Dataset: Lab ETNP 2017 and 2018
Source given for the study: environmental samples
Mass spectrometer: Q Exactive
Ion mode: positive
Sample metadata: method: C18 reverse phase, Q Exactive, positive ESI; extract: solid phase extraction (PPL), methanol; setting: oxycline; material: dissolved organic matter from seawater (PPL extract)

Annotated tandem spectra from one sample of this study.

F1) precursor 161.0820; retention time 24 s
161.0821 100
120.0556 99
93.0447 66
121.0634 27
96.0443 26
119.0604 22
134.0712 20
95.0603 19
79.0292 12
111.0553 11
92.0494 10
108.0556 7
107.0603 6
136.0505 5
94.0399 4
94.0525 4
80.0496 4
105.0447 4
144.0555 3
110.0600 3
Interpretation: Composition C8H9N4+; not identified further. Confidence 1.00.
Assigned peaks: 161.0821 precursor; 134.0712 C7H8N3+; 121.0634 C6H7N3+•; 120.0556 C6H6N3+; 119.0604 C7H7N2+; 108.0556 C5H6N3+; 107.0603 C6H7N2+; 95.0603 C5H7N2+; 93.0447 C5H5N2+; 92.0494 C6H6N+; 79.0292 C4H3N2+

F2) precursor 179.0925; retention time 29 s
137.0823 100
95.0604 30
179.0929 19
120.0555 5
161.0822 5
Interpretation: C8H11N4O+; most likely C8H10N4O as [M+H]+. No structure assigned. Confidence 0.91.
Assigned peaks: 179.0929 precursor; 161.0822 C8H9N4+; 137.0823 C6H9N4+; 120.0555 C6H6N3+; 95.0604 C5H7N2+

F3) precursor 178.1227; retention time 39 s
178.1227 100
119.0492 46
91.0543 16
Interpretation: Composition C11H16NO+; not identified further. Confidence 1.00.
Assigned peaks: 178.1227 precursor; 119.0492 C8H7O+; 91.0543 C7H7+

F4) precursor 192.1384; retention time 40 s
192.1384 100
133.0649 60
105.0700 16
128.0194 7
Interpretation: Composition C12H18NO+; not identified further. Confidence 0.91.
Assigned peaks: 192.1384 precursor; 133.0649 C9H9O+; 105.0700 C8H9+

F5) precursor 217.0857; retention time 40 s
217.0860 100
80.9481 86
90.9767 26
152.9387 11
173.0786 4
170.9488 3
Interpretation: Not annotated.

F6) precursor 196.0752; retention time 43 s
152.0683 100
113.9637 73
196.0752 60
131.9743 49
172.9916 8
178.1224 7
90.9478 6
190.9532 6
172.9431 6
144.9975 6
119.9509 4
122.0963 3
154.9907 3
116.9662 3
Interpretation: Not annotated.

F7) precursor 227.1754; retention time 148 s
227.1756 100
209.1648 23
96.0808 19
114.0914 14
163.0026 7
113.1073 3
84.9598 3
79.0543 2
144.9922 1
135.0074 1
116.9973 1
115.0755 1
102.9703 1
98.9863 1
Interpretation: Composition C12H23N2O2+; not identified further. Confidence 1.00.
Assigned peaks: 227.1756 precursor; 209.1648 C12H21N2O+; 114.0914 C6H12NO+; 113.1073 C6H13N2+; 96.0808 C6H10N+; 79.0543 C6H7+

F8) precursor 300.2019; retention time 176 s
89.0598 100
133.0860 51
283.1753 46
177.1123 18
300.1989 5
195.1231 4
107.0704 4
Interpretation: Hexaethylene glycol, OCCOCCOCCOCCOCCOCCO; C12H26O7, [M+NH4]+. No standard was run. Likely class: Organooxygen compounds. Confidence 0.95.
Chance of each structure for C12H26O7 [M+NH4]+: Hexaethylene glycol, OCCOCCOCCOCCOCCOCCO (0.95); none of these (0.05)
Assigned peaks: 300.1989 precursor; 283.1753 C12H27O7+; 195.1231 C8H19O5+ (piece *OCCOCCOCCOCCO); 133.0860 C6H13O3+ (piece *CCOCCOCCO); 89.0598 C4H9O2+ (piece *CCOCCO)
